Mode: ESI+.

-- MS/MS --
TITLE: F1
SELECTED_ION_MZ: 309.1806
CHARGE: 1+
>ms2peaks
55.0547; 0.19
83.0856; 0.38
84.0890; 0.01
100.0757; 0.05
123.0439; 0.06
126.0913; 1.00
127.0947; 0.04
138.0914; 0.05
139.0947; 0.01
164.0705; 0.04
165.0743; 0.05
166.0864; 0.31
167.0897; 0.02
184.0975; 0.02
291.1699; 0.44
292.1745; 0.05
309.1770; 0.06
Best ion formula, uncertain: C16H25N2O4+. Another ion of the same compound would help confirm this. Retention 3.1 min.
Annotated peaks: 55.0547 C4H7+ | 83.0856 C6H11+ | 100.0757 C5H10NO+ | 123.0439 C7H7O2+ loss of C9H18N2O2 | 126.0913 C7H12NO+ loss of C9H13NO3 | 138.0914 C8H12NO+ loss of C8H13NO3 | 164.0705 C9H10NO2+ loss of C7H15NO2 | 166.0864 C9H12NO2+ loss of C7H13NO2 | 291.1699 C16H23N2O3+ loss of H2O

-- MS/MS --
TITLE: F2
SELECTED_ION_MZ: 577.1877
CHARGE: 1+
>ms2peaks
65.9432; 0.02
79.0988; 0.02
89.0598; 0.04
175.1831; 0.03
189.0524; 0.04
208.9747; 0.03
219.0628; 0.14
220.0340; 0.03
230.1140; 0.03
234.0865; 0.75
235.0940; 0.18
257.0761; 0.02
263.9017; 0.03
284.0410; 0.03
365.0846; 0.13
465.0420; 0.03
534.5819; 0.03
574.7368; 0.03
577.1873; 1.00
C26H34NaO13+; most likely C26H34O13 as [M+Na]+. No structure assigned. Class: Tannins. Retention 3.1 min.
Chance of each structure for C26H34O13 [M+Na]+: 0.20 COc1cc(C(=O)OCC2OC(Oc3c(OC)cc(CCCO)cc3OC)C(O)C(O)C2O)cc(OC)c1O (in silico) | 0.80 something else
Annotated peaks: 89.0598 C4H9O2+ | 189.0524 C9H10NaO3+ | 219.0628 C10H12NaO4+ | 234.0865 C11H15NaO4+• | 235.0940 C11H16NaO4+ | 365.0846 C15H18NaO9+ | 577.1873 C26H34NaO13+ (precursor)

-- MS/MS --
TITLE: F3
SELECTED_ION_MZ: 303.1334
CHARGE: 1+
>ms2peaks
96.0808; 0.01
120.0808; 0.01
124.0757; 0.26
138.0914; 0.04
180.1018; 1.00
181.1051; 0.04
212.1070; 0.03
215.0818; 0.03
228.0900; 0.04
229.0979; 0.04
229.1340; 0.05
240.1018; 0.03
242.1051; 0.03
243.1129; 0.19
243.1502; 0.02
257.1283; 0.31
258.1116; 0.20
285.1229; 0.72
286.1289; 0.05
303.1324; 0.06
C16H19N2O4+; most likely C16H18N2O4 as [M+H]+. No structure assigned. Retention 3.2 min.
Chance of each structure for C16H18N2O4 [M+H]+: 0.17 C=CC1=C(C)C(=CC2=C(C)C(CCC(=O)O)C(=O)N2)NC1=O | 0.83 something else
Annotated peaks: 124.0757 C7H10NO+ loss of C9H9NO3 | 180.1018 C10H14NO2+ loss of C6H5NO2 | 229.0979 C13H13N2O2+ loss of C3H6O2 | 229.1340 C14H17N2O+ loss of C2H2O3 | 243.1129 C14H15N2O2+ loss of C2H4O2 | 257.1283 C15H17N2O2+ loss of CH2O2 | 258.1116 C15H16NO3+ loss of CH3NO | 285.1229 C16H17N2O3+ loss of H2O | 303.1324 C16H19N2O4+ (precursor)

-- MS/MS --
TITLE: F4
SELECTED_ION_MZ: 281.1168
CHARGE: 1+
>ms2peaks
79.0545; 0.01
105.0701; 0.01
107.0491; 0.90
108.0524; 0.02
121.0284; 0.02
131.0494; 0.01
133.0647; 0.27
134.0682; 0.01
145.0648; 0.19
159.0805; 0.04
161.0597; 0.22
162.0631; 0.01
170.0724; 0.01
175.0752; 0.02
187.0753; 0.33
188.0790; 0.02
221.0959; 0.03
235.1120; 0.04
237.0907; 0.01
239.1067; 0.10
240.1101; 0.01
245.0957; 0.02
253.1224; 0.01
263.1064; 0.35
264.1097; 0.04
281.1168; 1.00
Composition C18H17O3+; not identified further. Retention 3.2 min.
Annotated peaks: 107.0491 C7H7O+ loss of C11H10O2 | 133.0647 C9H9O+ loss of C9H8O2 | 145.0648 C10H9O+ loss of C8H8O2 | 159.0805 C11H11O+ loss of C7H6O2 | 161.0597 C10H9O2+ loss of C8H8O | 187.0753 C12H11O2+ loss of C6H6O | 235.1120 C17H15O+ loss of CH2O2 | 239.1067 C16H15O2+ loss of C2H2O | 263.1064 C18H15O2+ loss of H2O | 281.1168 C18H17O3+ (precursor)

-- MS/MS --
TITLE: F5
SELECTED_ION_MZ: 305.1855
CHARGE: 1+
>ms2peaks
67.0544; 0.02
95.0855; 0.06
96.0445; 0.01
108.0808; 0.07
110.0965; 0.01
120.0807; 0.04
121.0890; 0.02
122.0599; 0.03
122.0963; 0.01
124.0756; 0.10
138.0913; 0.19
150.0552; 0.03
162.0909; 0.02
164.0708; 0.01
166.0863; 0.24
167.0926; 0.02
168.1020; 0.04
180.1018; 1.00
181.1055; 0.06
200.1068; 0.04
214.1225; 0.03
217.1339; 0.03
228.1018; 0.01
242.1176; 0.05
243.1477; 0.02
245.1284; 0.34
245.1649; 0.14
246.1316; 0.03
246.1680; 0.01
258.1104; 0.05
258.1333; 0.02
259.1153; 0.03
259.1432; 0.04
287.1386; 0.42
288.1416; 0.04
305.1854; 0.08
Composition C17H25N2O3+; not identified further. Retention 3.3 min.
Annotated peaks: 95.0855 C7H11+ | 108.0808 C7H10N+ loss of C10H15NO3 | 124.0756 C7H10NO+ loss of C10H15NO2 | 138.0913 C8H12NO+ loss of C9H13NO2 | 166.0863 C9H12NO2+ loss of C8H13NO | 168.1020 C9H14NO2+ loss of C8H11NO | 180.1018 C10H14NO2+ loss of C7H11NO | 200.1068 C13H14NO+ loss of C4H11NO2 | 242.1176 C15H16NO2+ loss of C2H9NO | 245.1284 C14H17N2O2+ loss of C3H8O | 245.1649 C15H21N2O+ loss of C2H4O2 | 259.1432 C15H19N2O2+ loss of C2H6O | 305.1854 C17H25N2O3+ (precursor)

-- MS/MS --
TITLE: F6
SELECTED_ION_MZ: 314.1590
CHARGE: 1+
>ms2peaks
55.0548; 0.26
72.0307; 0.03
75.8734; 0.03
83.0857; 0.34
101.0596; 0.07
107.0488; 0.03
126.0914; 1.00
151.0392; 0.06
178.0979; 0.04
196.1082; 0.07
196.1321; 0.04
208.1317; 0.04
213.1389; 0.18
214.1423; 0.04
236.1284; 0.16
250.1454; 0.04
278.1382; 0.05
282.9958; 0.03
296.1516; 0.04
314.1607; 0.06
Composition C15H24NO6+; not identified further. Class: Carboxylic acids and derivatives. Retention 3.4 min.
Annotated peaks: 55.0548 C4H7+ | 83.0857 C6H11+ | 101.0596 C5H9O2+ | 126.0914 C7H12NO+ loss of C8H12O5 | 151.0392 C8H7O3+ loss of C7H17NO3 | 236.1284 C13H18NO3+ loss of C2H6O3 | 278.1382 C15H20NO4+ loss of 2 H2O | 314.1607 C15H24NO6+ (precursor)

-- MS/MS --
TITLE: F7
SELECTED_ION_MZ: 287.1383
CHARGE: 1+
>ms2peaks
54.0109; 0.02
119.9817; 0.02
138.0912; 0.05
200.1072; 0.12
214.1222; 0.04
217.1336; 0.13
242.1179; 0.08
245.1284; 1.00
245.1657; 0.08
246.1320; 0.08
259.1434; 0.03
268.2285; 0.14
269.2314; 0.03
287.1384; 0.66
Best ion formula, uncertain: C16H19N2O3+. Retention 3.4 min.
Annotated peaks: 138.0912 C8H12NO+ loss of C8H7NO2 | 200.1072 C13H14NO+ loss of C3H5NO2 | 217.1336 C13H17N2O+ loss of C3H2O2 | 242.1179 C15H16NO2+ loss of CH3NO | 245.1284 C14H17N2O2+ loss of C2H2O | 287.1384 C16H19N2O3+ (precursor)

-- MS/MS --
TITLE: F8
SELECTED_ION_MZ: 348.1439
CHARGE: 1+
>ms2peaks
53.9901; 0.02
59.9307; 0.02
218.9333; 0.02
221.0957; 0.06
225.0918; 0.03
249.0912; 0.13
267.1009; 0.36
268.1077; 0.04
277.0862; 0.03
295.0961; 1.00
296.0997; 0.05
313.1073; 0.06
Composition C18H22NO6+; not identified further. Retention 3.4 min.
Annotated peaks: 221.0957 C16H13O+ loss of C2H9NO5 | 249.0912 C17H13O2+ loss of CH9NO4 | 267.1009 C17H15O3+ loss of CH7NO3 | 295.0961 C18H15O4+ loss of 2 H2O + NH3 | 313.1073 C18H17O5+ loss of H2O + NH3

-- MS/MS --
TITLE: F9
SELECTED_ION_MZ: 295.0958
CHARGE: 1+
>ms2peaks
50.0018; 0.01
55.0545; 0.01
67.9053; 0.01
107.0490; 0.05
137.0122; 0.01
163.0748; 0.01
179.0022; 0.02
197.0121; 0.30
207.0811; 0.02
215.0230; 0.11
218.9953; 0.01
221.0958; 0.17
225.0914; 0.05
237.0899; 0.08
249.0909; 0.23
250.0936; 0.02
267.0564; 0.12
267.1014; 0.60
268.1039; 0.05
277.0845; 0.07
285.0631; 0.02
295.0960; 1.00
Composition C18H15O4+; not identified further. Retention 3.4 min.
Annotated peaks: 107.0490 C7H7O+ loss of C11H8O3 | 221.0958 C16H13O+ loss of C2H2O3 | 225.0914 C15H13O2+ loss of C3H2O2 | 249.0909 C17H13O2+ loss of CH2O2 | 267.1014 C17H15O3+ loss of CO | 295.0960 C18H15O4+ (precursor)

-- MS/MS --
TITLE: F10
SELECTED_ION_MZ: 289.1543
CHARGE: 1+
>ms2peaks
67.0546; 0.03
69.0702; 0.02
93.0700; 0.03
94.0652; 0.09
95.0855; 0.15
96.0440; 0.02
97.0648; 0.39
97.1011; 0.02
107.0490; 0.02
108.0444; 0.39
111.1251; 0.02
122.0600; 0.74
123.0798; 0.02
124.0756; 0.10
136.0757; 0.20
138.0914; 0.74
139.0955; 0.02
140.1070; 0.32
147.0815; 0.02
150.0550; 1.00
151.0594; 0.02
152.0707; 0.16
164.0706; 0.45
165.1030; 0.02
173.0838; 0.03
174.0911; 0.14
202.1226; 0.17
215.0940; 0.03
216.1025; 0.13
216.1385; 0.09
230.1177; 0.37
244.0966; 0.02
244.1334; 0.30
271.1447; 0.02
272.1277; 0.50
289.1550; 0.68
Composition C16H21N2O3+; not identified further. Retention 3.5 min.
Annotated peaks: 94.0652 C6H8N+ loss of C10H13NO3 | 95.0855 C7H11+ loss of C9H10N2O3 | 97.0648 C6H9O+ loss of C10H12N2O2 | 108.0444 C6H6NO+ loss of C10H15NO2 | 122.0600 C7H8NO+ loss of C9H13NO2 | 124.0756 C7H10NO+ loss of C9H11NO2 | 136.0757 C8H10NO+ loss of C8H11NO2 | 138.0914 C8H12NO+ loss of C8H9NO2 | 140.1070 C8H14NO+ loss of C8H7NO2 | 150.0550 C8H8NO2+ loss of C8H13NO | 152.0707 C8H10NO2+ loss of C8H11NO | 164.0706 C9H10NO2+ loss of C7H11NO | 174.0911 C11H12NO+ loss of C5H9NO2 | 202.1226 C13H16NO+ loss of C3H5NO2 | 216.1025 C13H14NO2+ loss of C3H7NO | 216.1385 C14H18NO+ loss of C2H3NO2 | 230.1177 C14H16NO2+ loss of C2H5NO | 244.1334 C15H18NO2+ loss of CH3NO | 272.1277 C16H18NO3+ loss of NH3 | 289.1550 C16H21N2O3+ (precursor)

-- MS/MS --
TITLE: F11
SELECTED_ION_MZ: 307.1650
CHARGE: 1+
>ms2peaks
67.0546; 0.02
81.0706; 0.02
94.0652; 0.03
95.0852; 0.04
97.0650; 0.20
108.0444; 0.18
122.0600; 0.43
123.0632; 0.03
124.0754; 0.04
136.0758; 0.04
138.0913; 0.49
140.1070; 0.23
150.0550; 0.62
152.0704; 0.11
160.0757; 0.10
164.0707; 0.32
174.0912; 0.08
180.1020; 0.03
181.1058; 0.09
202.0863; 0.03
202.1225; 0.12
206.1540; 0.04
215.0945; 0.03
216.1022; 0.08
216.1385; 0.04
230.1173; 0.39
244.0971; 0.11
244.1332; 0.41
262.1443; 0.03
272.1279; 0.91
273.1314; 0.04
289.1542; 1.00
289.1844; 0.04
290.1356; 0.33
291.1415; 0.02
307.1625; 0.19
Composition C16H23N2O4+; not identified further. Retention 3.5 min.
Annotated peaks: 97.0650 C6H9O+ | 108.0444 C6H6NO+ loss of C10H17NO3 | 122.0600 C7H8NO+ loss of C9H15NO3 | 124.0754 C7H10NO+ loss of C9H13NO3 | 136.0758 C8H10NO+ loss of C8H13NO3 | 138.0913 C8H12NO+ loss of C8H11NO3 | 140.1070 C8H14NO+ loss of C8H9NO3 | 150.0550 C8H8NO2+ loss of C8H15NO2 | 152.0704 C8H10NO2+ loss of C8H13NO2 | 160.0757 C10H10NO+ loss of C6H13NO3 | 164.0707 C9H10NO2+ loss of C7H13NO2 | 174.0912 C11H12NO+ loss of C5H11NO3 | 202.1225 C13H16NO+ loss of C3H7NO3 | 216.1022 C13H14NO2+ loss of C3H9NO2 | 216.1385 C14H18NO+ loss of C2H5NO3 | 230.1173 C14H16NO2+ loss of C2H7NO2 | 244.0971 C14H14NO3+ loss of C2H9NO | 244.1332 C15H18NO2+ loss of CH5NO2 | 272.1279 C16H18NO3+ loss of H2O + NH3 | 289.1542 C16H21N2O3+ loss of H2O | 307.1625 C16H23N2O4+ (precursor)

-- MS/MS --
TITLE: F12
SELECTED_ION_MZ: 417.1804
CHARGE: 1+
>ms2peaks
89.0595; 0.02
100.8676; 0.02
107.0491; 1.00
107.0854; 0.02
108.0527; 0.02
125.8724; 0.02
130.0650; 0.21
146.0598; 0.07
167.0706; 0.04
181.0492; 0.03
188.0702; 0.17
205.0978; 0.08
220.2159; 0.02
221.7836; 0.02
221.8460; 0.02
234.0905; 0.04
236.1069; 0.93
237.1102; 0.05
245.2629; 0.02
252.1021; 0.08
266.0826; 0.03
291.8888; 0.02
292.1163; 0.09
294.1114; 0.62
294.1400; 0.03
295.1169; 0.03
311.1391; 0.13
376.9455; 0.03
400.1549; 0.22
C25H25N2O4+; most likely C25H24N2O4 as [M+H]+. No structure assigned. Retention 3.5 min.
Annotated peaks: 107.0491 C7H7O+ | 130.0650 C9H8N+ | 146.0598 C9H8NO+ | 188.0702 C11H10NO2+ | 205.0978 C11H13N2O2+ | 234.0905 C16H12NO+ loss of C9H13NO3 | 236.1069 C16H14NO+ loss of C9H11NO3 | 252.1021 C16H14NO2+ loss of C9H11NO2 | 294.1114 C18H16NO3+ loss of C7H9NO | 311.1391 C18H19N2O3+ loss of C7H6O | 400.1549 C25H22NO4+ loss of NH3

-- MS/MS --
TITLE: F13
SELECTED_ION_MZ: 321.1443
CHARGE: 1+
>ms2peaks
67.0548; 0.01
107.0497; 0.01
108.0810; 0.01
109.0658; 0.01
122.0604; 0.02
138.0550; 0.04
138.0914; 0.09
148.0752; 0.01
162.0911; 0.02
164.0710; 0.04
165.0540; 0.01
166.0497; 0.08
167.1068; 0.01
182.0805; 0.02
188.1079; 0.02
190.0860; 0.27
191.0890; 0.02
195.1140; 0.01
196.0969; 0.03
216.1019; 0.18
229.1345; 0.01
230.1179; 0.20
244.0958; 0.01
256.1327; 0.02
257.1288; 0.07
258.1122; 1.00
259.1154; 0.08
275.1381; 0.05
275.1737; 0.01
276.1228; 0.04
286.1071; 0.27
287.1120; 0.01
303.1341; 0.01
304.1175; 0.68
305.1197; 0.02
Composition C16H21N2O5+; not identified further. Retention 3.6 min.
Annotated peaks: 138.0914 C8H12NO+ loss of C8H9NO4 | 164.0710 C9H10NO2+ loss of C7H11NO3 | 166.0497 C8H8NO3+ loss of C8H13NO2 | 190.0860 C11H12NO2+ loss of C5H9NO3 | 216.1019 C13H14NO2+ loss of C3H7NO3 | 230.1179 C14H16NO2+ loss of C2H5NO3 | 257.1288 C15H17N2O2+ loss of CH2O2 + H2O | 258.1122 C15H16NO3+ loss of CH5NO2 | 275.1381 C15H19N2O3+ loss of CH2O2 | 276.1228 C15H18NO4+ loss of CH3NO | 286.1071 C16H16NO4+ loss of H2O + NH3 | 304.1175 C16H18NO5+ loss of NH3

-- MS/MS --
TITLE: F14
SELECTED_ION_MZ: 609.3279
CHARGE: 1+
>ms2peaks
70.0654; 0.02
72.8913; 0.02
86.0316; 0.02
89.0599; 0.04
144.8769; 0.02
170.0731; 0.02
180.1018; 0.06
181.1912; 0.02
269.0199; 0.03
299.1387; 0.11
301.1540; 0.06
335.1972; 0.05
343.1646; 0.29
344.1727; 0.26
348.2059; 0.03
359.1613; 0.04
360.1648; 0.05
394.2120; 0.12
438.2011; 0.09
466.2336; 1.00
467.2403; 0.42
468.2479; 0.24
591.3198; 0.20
C33H45N4O7+; most likely C33H44N4O7 as [M+H]+. No structure assigned. Class: Tetrapyrroles and derivatives. Retention 3.6 min.
Annotated peaks: 180.1018 C10H14NO2+ | 299.1387 C17H19N2O3+ | 301.1540 C17H21N2O3+ | 335.1972 C18H27N2O4+ | 343.1646 C19H23N2O4+ | 344.1727 C19H24N2O4+• | 394.2120 C23H28N3O3+ | 438.2011 C24H28N3O5+ loss of C9H17NO2 | 466.2336 C26H32N3O5+ loss of C7H13NO2 | 467.2403 C26H33N3O5+• | 468.2479 C26H34N3O5+ loss of C7H11NO2 | 591.3198 C33H43N4O6+ loss of H2O

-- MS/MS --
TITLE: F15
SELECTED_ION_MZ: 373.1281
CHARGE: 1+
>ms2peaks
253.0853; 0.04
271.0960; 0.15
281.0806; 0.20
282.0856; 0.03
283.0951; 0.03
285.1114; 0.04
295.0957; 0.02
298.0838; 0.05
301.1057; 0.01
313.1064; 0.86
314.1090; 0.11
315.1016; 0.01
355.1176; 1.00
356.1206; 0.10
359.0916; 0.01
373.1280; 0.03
C20H21O7+; most likely C20H20O7 as [M+H]+. No structure assigned. Retention 3.6 min.
Annotated peaks: 253.0853 C16H13O3+ loss of C4H8O4 | 271.0960 C16H15O4+ loss of C4H6O3 | 281.0806 C17H13O4+ loss of C3H8O3 | 313.1064 C18H17O5+ loss of C2H4O2 | 355.1176 C20H19O6+ loss of H2O | 373.1280 C20H21O7+ (precursor)

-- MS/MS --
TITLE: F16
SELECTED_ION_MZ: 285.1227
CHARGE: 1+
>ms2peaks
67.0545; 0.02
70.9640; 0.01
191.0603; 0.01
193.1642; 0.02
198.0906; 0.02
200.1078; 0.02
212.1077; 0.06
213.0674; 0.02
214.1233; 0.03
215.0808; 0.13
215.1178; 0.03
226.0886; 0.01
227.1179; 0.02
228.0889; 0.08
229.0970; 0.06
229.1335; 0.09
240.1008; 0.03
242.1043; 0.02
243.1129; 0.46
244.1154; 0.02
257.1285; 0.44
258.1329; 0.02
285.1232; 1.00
Composition C16H17N2O3+; not identified further. Retention 3.6 min.
Chance of each structure for C16H16N2O3 [M+H]+: 0.06 CCCc1cc(=O)[nH]c2c1C(=O)C1=C(NC=CC1C)C2=O | 0.04 CCC1=C(C)C(=O)n2c1cc1c(C)c(C=O)c(C)n1c2=O | 0.90 something else
Annotated peaks: 198.0906 C13H12NO+ loss of C3H5NO2 | 200.1078 C13H14NO+ loss of C3H3NO2 | 212.1077 C14H14NO+ loss of C2H3NO2 | 214.1233 C14H16NO+ loss of C2HNO2 | 215.0808 C12H11N2O2+ loss of C4H6O | 215.1178 C13H15N2O+ loss of C3H2O2 | 227.1179 C14H15N2O+ loss of C2H2O2 | 228.0889 C13H12N2O2+• | 229.0970 C13H13N2O2+ loss of C3H4O | 229.1335 C14H17N2O+ loss of C2O2 | 243.1129 C14H15N2O2+ loss of C2H2O | 257.1285 C15H17N2O2+ loss of CO | 285.1232 C16H17N2O3+ (precursor)

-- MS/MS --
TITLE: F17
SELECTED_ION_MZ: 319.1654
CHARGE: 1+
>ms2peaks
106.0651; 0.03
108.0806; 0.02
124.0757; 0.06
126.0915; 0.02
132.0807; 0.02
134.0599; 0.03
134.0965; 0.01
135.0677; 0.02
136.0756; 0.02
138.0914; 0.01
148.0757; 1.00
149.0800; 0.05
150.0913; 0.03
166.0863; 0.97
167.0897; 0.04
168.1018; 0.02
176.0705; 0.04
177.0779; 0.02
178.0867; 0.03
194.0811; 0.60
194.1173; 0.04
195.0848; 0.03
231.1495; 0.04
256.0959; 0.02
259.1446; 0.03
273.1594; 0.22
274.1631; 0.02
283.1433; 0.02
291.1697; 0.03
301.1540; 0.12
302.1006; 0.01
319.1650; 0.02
C17H23N2O4+; most likely C17H22N2O4 as [M+H]+. No structure assigned. Retention 3.6 min.
Annotated peaks: 124.0757 C7H10NO+ loss of C10H13NO3 | 148.0757 C9H10NO+ loss of C8H13NO3 | 166.0863 C9H12NO2+ loss of C8H11NO2 | 176.0705 C10H10NO2+ loss of C7H13NO2 | 194.0811 C10H12NO3+ loss of C7H11NO | 194.1173 C11H16NO2+ loss of C6H7NO2 | 273.1594 C16H21N2O2+ loss of CH2O2 | 301.1540 C17H21N2O3+ loss of H2O | 319.1650 C17H23N2O4+ (precursor)

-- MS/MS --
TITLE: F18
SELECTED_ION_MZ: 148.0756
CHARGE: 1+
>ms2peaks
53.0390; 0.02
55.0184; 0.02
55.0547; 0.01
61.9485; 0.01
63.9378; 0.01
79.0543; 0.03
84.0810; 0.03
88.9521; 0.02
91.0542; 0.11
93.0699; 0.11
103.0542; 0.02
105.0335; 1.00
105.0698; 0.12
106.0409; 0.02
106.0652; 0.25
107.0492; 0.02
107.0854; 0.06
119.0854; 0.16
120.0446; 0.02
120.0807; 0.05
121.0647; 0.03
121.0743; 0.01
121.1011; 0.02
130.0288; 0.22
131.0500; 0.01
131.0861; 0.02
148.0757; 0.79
Composition C9H10NO+; not identified further. Retention 3.6 min.
Chance of each structure: 0.11 3-amino-3-phenylpropionic acid, NC(CC(=O)O)c1ccccc1 as [M+H-H2O]+ | 0.04 3-hydroxy-3-phenylpropionitrile, N#CCC(O)c1ccccc1 as [M+H]+ | 0.85 something else
Annotated peaks: 91.0542 C7H7+ loss of C2H3NO | 93.0699 C7H9+ loss of C2HNO | 105.0335 C7H5O+ loss of C2H5N | 105.0698 C8H9+ loss of HNCO | 106.0652 C7H8N+ loss of C2H2O | 120.0807 C8H10N+ loss of CO | 148.0757 C9H10NO+ (precursor)

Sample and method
Organism: Homo sapiens
Mass spectrometer: Q Exactive
Method: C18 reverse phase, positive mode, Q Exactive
Time: visit 1
Treatment: sleep restriction/sleep loss
Material: stool
Extract: ethanol-water (9:1)
Study: ONR Primary - Stool
